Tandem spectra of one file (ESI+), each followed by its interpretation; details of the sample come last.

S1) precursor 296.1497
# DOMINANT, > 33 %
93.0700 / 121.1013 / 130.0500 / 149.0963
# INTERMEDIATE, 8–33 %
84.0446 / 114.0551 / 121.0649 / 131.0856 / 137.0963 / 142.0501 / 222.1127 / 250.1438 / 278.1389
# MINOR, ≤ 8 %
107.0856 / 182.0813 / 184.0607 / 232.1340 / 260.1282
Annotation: Ion formula C15H22NO5+; adduct and structure open. Confidence 1.00. It comes off at 356 s.
Fragment ions: 84.0446 = C4H6NO+ | 93.0700 = C7H9+ | 107.0856 = C8H11+ (loss of C7H11NO5) | 114.0551 = C5H8NO2+ (loss of C10H14O3) | 121.0649 = C8H9O+ (loss of C7H13NO4) | 130.0500 = C5H8NO3+ (loss of C10H14O2) | 131.0856 = C10H11+ (loss of C5H11NO5) | 142.0501 = C6H8NO3+ (loss of C9H14O2) | 149.0963 = C10H13O+ (loss of C5H9NO4) | 182.0813 = C9H12NO3+ (loss of C6H10O2) | 184.0607 = C8H10NO4+ (loss of C7H12O) | 222.1127 = C12H16NO3+ (loss of C3H6O2) | 250.1438 = C14H20NO3+ (loss of CH2O2) | 260.1282 = C15H18NO3+ (loss of 2 H2O) | 278.1389 = C15H20NO4+ (loss of H2O)

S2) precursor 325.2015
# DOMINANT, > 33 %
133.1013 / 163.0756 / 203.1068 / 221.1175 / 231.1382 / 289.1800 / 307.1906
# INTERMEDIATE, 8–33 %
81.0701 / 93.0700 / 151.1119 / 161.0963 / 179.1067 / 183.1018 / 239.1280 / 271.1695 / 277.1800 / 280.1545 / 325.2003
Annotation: Ion formula C18H29O5+; adduct and structure open. Confidence 0.90. It comes off at 356 s.
Fragment ions: 81.0701 = C6H9+ | 93.0700 = C7H9+ | 133.1013 = C10H13+ (loss of C8H16O5) | 151.1119 = C10H15O+ (loss of C8H14O4) | 161.0963 = C11H13O+ (loss of C7H16O4) | 163.0756 = C10H11O2+ (loss of C8H18O3) | 179.1067 = C11H15O2+ (loss of C7H14O3) | 183.1018 = C10H15O3+ (loss of C8H14O2) | 221.1175 = C13H17O3+ (loss of C5H12O2) | 231.1382 = C15H19O2+ (loss of C3H10O3) | 239.1280 = C13H19O4+ (loss of C5H10O) | 271.1695 = C18H23O2+ (loss of 3 H2O) | 277.1800 = C17H25O3+ (loss of CH4O2) | 289.1800 = C18H25O3+ (loss of 2 H2O) | 307.1906 = C18H27O4+ (loss of H2O) | 325.2003 = C18H29O5+ precursor

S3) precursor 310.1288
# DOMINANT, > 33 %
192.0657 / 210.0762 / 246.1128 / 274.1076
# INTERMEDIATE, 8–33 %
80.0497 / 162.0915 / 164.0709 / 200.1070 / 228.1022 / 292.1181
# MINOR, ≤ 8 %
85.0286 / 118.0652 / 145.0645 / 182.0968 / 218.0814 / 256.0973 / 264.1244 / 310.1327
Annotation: C15H20NO6+; most likely C15H19NO6 as [M+H]+. No structure assigned. Confidence 0.84. It comes off at 354 s.
Fragment ions: 80.0497 = C5H6N+ | 85.0286 = C4H5O2+ | 118.0652 = C8H8N+ (loss of C7H12O6) | 162.0915 = C10H12NO+ (loss of C5H8O5) | 164.0709 = C9H10NO2+ (loss of C6H10O4) | 192.0657 = C10H10NO3+ (loss of C5H10O3) | 200.1070 = C13H14NO+ (loss of C2H6O5) | 210.0762 = C10H12NO4+ (loss of C5H8O2) | 228.1022 = C14H14NO2+ (loss of CH6O4) | 246.1128 = C14H16NO3+ (loss of CH2O2 + H2O) | 256.0973 = C15H14NO3+ (loss of 3 H2O) | 274.1076 = C15H16NO4+ (loss of 2 H2O) | 292.1181 = C15H18NO5+ (loss of H2O) | 310.1327 = C15H20NO6+ precursor

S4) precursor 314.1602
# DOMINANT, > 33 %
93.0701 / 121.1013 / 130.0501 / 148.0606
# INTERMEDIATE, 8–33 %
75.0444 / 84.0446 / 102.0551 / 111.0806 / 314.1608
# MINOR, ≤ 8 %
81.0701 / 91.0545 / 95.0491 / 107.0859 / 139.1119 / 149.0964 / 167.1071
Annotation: [M+H]+ of C15H23NO6; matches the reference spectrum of CC(=CCNC(CCC(=O)O)C(=O)O)CCC=C(C)C(=O)O. It comes off at 357 s.
Fragment ions: 75.0444 = C3H7O2+ | 81.0701 = C6H9+ | 84.0446 = C4H6NO+ | 91.0545 = C7H7+ | 93.0701 = C7H9+ | 95.0491 = C6H7O+ | 102.0551 = C4H8NO2+ | 107.0859 = C8H11+ | 111.0806 = C7H11O+ | 130.0501 = C5H8NO3+ (loss of C10H16O3) | 139.1119 = C9H15O+ (loss of C6H9NO5) | 148.0606 = C5H10NO4+ (loss of C10H14O2) | 149.0964 = C10H13O+ (loss of C5H11NO5) | 167.1071 = C10H15O2+ (loss of C5H9NO4) | 314.1608 = C15H24NO6+ precursor

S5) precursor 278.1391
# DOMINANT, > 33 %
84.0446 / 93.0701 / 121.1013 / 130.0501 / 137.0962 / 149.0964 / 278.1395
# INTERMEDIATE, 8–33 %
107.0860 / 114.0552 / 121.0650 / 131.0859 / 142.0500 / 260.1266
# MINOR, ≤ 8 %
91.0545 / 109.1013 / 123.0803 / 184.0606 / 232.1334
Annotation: Ion formula C15H20NO4+; adduct and structure open. Confidence 1.00. It comes off at 358 s.
Fragment ions: 84.0446 = C4H6NO+ (loss of C11H14O3) | 91.0545 = C7H7+ (loss of C8H13NO4) | 93.0701 = C7H9+ (loss of C8H11NO4) | 107.0860 = C8H11+ (loss of C7H9NO4) | 109.1013 = C8H13+ (loss of C7H7NO4) | 114.0552 = C5H8NO2+ (loss of C10H12O2) | 121.0650 = C8H9O+ (loss of C7H11NO3) | 123.0803 = C8H11O+ (loss of C7H9NO3) | 130.0501 = C5H8NO3+ (loss of C10H12O) | 131.0859 = C10H11+ (loss of C5H9NO4) | 142.0500 = C6H8NO3+ (loss of C9H12O) | 149.0964 = C10H13O+ (loss of C5H7NO3) | 184.0606 = C8H10NO4+ (loss of C7H10) | 232.1334 = C14H18NO2+ (loss of CH2O2) | 278.1395 = C15H20NO4+ precursor

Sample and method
Mass spectrometer: Q Exactive
Material: 7'-COOH-L-NGG
Method: Q Exactive
Run type: standard
Title: 220420 PcuspJA EnvMetabOrbi
MassIVE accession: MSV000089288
